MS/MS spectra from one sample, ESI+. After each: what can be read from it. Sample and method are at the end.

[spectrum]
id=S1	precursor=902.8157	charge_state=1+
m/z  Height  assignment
69.0696  15  C5H9+
81.0698  26  C6H9+
83.0853  20  C6H11+
83.9757  5
91.9909  10
93.0699  7  C7H9+
95.0854  26  C7H11+
97.1011  17  C7H13+
102.9016  7
109.1010  17  C8H13+
111.1166  6  C8H15+
121.1012  16  C9H13+
135.1168  15  C10H15+
149.1321  6  C11H17+
183.0025  6
184.0738  7
265.2519  14  C18H33O+
550.9114  7
603.5334  100  C39H71O4+
653.2278  6
696.3851  7
696.8907  6
Call: triacylglycerol; TG 54:3; C57H104O6; [M+NH4]+. Eluted at 13.4 min.

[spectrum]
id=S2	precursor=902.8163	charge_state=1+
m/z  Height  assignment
69.0697  28  C5H9+
71.0852  12  C5H11+
81.0696  33  C6H9+
82.9589  6
83.0854  28  C6H11+
91.9978  12  CH2NO4+
93.0695  12  C7H9+
95.0854  31  C7H11+
97.1009  19  C7H13+
107.0861  9  C8H11+
109.1010  17  C8H13+
121.1009  28  C9H13+
123.1170  11  C9H15+
135.1164  17  C10H15+
215.0089  8
265.2511  11  C18H33O+
335.3304  8  C23H43O+
523.7917  8
577.5215  12
603.5353  100  C39H71O4+
605.5454  10
633.8288  8
693.5197  8
736.1279  8
783.9205  10
Call: Lipid: TG 54:3 (C57H104O6, [M+NH4]+). Eluted at 13.5 min.

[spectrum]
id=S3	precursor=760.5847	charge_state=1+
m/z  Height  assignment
60.0556  6
86.0963  7  C5H12N+
184.0732  100  C5H15NO4P+
Call: Level 3: PC 34:1 | C42H82NO8P | [M+H]+. Eluted at 13.4 min.

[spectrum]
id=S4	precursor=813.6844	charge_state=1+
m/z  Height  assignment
86.0962  7  C5H12N+
184.0730  100  C5H15NO4P+
Call: [M+H]+ of SM 42:2;O2, C47H93N2O6P (rule-based lipid annotation). Eluted at 13.5 min.

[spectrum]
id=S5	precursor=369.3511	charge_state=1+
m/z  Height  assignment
57.0700  13  C4H9+
67.0542  8  C5H7+
69.0698  15  C5H9+
71.0855  10  C5H11+
81.0698  31  C6H9+
83.0854  19  C6H11+
93.0697  12  C7H9+
95.0853  41  C7H11+
97.1010  13  C7H13+
105.0695  9  C8H9+
107.0853  14  C8H11+
109.1010  38  C8H13+
111.1167  12  C8H15+
119.0851  8  C9H11+
121.1011  18  C9H13+
123.1166  16  C9H15+
133.1010  17  C10H13+
135.1165  43  C10H15+
137.1325  8  C10H17+
147.1165  60  C11H15+
149.1323  22  C11H17+
161.1322  58  C12H17+
163.1474  12  C12H19+
175.1479  23  C13H19+
189.1631  12  C14H21+
201.1633  9  C15H21+
203.1788  13  C15H23+
215.1788  19  C16H23+
217.1947  9  C16H25+
229.1944  9  C17H25+
233.2261  6  C17H29+
243.2106  13  C18H27+
257.2254  9  C19H29+
259.2416  11  C19H31+
287.2724  7  C21H35+
369.3506  100  C27H45+ (precursor)
Call: Composition C27H45+; not identified further. Possibly formed in the source. Estimated probability 1.00. Eluted at 13.5 min.

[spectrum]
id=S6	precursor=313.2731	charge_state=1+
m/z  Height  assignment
55.0542  7  C4H7+
57.0336  27  C3H5O+
57.0700  62  C4H9+
62.9816  3
67.0541  11  C5H7+
69.0698  15  C5H9+
71.0855  53  C5H11+
81.0698  20  C6H9+
83.0854  20  C6H11+
85.1011  36  C6H13+
89.0595  7
91.0539  4  C7H7+
95.0855  37  C7H11+
97.1010  12  C7H13+
99.1165  3  C7H15+
103.0757  3  C5H11O2+
109.1010  23  C8H13+
111.1170  3  C8H15+
121.1014  3  C9H13+
123.1163  7  C9H15+
125.1328  3  C9H17+
135.1162  5  C10H15+
137.1324  3  C10H17+
147.1159  3  C11H15+
149.1319  4  C11H17+
181.0836  5
203.1776  3
217.1926  3
239.2367  4  C16H31O+
243.2101  3  C18H27+
257.2473  10  C16H33O2+
299.0620  13
313.2723  100  C19H37O3+ (precursor)
Call: [M+H-H2O]+ of MG 16:0, C19H38O4. Estimated probability 0.91. Eluted at 13.4 min.

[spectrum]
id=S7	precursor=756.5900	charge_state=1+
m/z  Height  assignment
55.0544  17  C4H7+
67.0541  11  C5H7+
69.0331  6  C4H5O+
69.0698  16  C5H9+
81.0698  31  C6H9+
83.0854  27  C6H11+
93.0702  8  C7H9+
95.0853  38  C7H11+
97.1008  14  C7H13+
104.9923  17
107.0861  7  C8H11+
109.1008  18  C8H13+
111.1165  6  C8H15+
119.0857  9  C9H11+
121.1010  8  C9H13+
123.1173  7  C9H15+
133.1016  7  C10H13+
135.1163  7  C10H15+
294.3152  23  C20H40N+
295.3510  7
301.7664  9
323.2239  7
337.2733  16  C21H37O3+
365.3045  100  C23H41O3+
367.3217  15  C26H41N+•
392.2912  21  C20H43NO4P+
393.3334  26
398.4699  8
626.2404  8
638.0334  8
Call: Composition C43H83NO7P+; not identified further. Likely class: Glycerophospholipids. Estimated probability 1.00. Eluted at 13.5 min.

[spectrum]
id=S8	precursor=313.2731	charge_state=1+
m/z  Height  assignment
55.0544  7  C4H7+
57.0337  29  C3H5O+
57.0701  78  C4H9+
62.9818  5
67.0542  13  C5H7+
69.0698  18  C5H9+
71.0854  70  C5H11+
81.0698  27  C6H9+
83.0855  23  C6H11+
85.1011  41  C6H13+
89.0597  6
91.0541  4  C7H7+
95.0853  40  C7H11+
97.1011  16  C7H13+
103.0751  8  C5H11O2+
109.1011  24  C8H13+
111.1164  5  C8H15+
123.1167  10  C9H15+
135.1167  4  C10H15+
137.1324  5  C10H17+
153.1274  4  C10H17O+
181.0839  5
189.1642  4
201.0379  3
257.2468  14  C16H33O2+
288.9810  4
299.0608  16
313.2724  100  C19H37O3+ (precursor)
Call: [M+H-H2O]+ of MG 16:0, C19H38O4. Estimated probability 0.91. Eluted at 13.6 min.

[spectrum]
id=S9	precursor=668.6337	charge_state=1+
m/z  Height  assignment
71.0854  11  C5H11+
81.0699  11  C6H9+
83.0853  13  C6H11+
91.9913  8
95.0854  20  C7H11+
105.0695  7  C8H9+
109.1014  17  C8H13+
111.1163  6  C8H15+
119.0856  5  C9H11+
121.1012  10  C9H13+
123.1168  9  C9H15+
133.1010  10  C10H13+
135.1167  15  C10H15+
137.1317  5  C10H17+
147.1167  30  C11H15+
149.1322  12  C11H17+
153.0033  8
155.0181  6
161.1318  25  C12H17+
171.0137  27
172.0143  7
175.1484  21  C13H19+
189.1637  8  C14H21+
201.1635  6  C15H21+
203.1797  7  C15H23+
215.1784  13  C16H23+
217.1949  7  C16H25+
219.2113  6  C16H27+
243.2103  12  C18H27+
247.2409  5  C18H31+
257.2263  11  C19H29+
259.2418  10  C19H31+
273.2580  7  C20H33+
287.2715  8
369.3502  100  C27H45+
369.3952  7
Call: Fragments are those of a cholesteryl ester. Mass fits CE 18:1, C45H78O2, as [M+NH4]+. The chain is known only by its carbons and double bonds. Eluted at 13.4 min.

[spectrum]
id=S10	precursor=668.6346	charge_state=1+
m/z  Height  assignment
57.0702  16  C4H9+
81.0694  13  C6H9+
83.0855  15  C6H11+
91.9984  21
95.0855  39  C7H11+
105.0697  23  C8H9+
107.0858  13  C8H11+
109.1009  27  C8H13+
111.9461  11
121.1013  21  C9H13+
124.8527  12
135.1164  41  C10H15+
147.1165  54  C11H15+
149.1326  19  C11H17+
151.1483  13  C11H19+
155.0190  29
161.1321  53  C12H17+
171.0140  92
172.0131  28
175.1481  16  C13H19+
196.7786  11
233.2255  17  C17H29+
243.2110  15  C18H27+
257.7991  11
259.2407  13  C19H31+
271.7193  13
288.8527  13
369.3512  100  C27H45+
387.3446  15
392.3056  13
433.0291  13
442.2899  13
Call: [M+NH4]+ of CE 18:1, C45H78O2 (rule-based lipid annotation). Eluted at 13.5 min.

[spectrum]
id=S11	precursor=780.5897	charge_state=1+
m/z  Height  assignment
55.0544  11  C4H7+
57.0700  17  C4H9+
67.0542  43  C5H7+
69.0335  11  C4H5O+
69.0699  26  C5H9+
71.0856  8  C5H11+
79.0542  31  C6H7+
81.0698  49  C6H9+
83.0854  13  C6H11+
91.0541  44  C7H7+
93.0697  38  C7H9+
95.0855  47  C7H11+
97.0646  17  C6H9O+
105.0697  30  C8H9+
107.0852  24  C8H11+
109.1012  15  C8H13+
117.0697  13  C9H9+
119.0853  42  C9H11+
121.1011  37  C9H13+
129.0546  21  C6H9O3+
131.0853  23  C10H11+
133.1010  24  C10H13+
135.1168  15  C10H15+
145.1007  11  C11H13+
147.1168  13  C11H15+
157.1008  9  C12H13+
171.1171  9  C13H15+
175.1477  8  C13H19+
185.1324  8  C14H17+
203.1794  26  C15H23+
269.2264  12  C20H29+
322.3467  42  C22H44N+
335.3306  15  C23H43O+
361.2728  100  C23H37O3+
389.3049  8  C25H41O3+
420.3227  59  C22H47NO4P+
Call: Composition C45H83NO7P+; not identified further. Likely class: Glycerophospholipids. Estimated probability 1.00. Eluted at 13.4 min.

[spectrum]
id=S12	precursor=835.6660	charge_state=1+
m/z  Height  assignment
86.0962  30  C5H12N+
146.9815  29  C2H5NaO4P+
652.5987  100  C42H79NNaO2+
776.5906  33  C44H84NNaO6P+
835.6563  4  C47H93N2NaO6P+ (precursor)
Call: [M+Na]+ of SM 42:2;O2, C47H93N2O6P. Estimated probability 0.96. Eluted at 13.5 min.

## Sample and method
Organism or sample type: Homo sapiens
Instrument: Thermo Q Exactive Orbitrap
Strain: A549
Treatment: 13C3 serine tracer
Genotype: wild type
Material: lung cancer cells
Time: 24 hours
Method: reversed phase C18, positive mode
Dataset: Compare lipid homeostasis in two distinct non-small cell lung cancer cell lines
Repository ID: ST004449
